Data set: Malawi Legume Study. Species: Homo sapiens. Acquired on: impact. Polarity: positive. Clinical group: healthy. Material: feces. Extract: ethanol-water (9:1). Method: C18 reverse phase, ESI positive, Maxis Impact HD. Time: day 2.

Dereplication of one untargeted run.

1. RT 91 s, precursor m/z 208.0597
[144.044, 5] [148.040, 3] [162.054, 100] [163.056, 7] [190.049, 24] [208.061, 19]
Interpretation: Composition C10H10NO4+; not identified further. Estimated probability 1.00.
Fragment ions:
  144.044 C9H6NO+ loss of CH2O2 + H2O
  162.054 C9H8NO2+ loss of CH2O2
  190.049 C10H8NO3+ loss of H2O
  208.061 precursor

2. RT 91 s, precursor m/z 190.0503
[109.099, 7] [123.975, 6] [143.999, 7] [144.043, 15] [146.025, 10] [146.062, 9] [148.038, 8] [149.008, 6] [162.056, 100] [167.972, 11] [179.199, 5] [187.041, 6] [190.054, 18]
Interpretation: C10H8NO3+; most likely C10H7NO3 as [M+H]+. No structure assigned. Estimated probability 0.98.
Fragment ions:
  148.038 C8H6NO2+ loss of C2H2O
  162.056 C9H8NO2+ loss of CO

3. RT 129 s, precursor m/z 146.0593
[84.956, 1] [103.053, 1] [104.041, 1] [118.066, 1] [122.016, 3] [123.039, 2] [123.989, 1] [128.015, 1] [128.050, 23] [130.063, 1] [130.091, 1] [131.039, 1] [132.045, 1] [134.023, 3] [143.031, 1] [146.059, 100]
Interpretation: Composition C9H8NO+; not identified further. Possibly formed in the source. Estimated probability 0.98.
Fragment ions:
  103.053 C8H7+ loss of HNCO
  118.066 C8H8N+ loss of CO
  128.050 C9H6N+ loss of H2O
  146.059 precursor
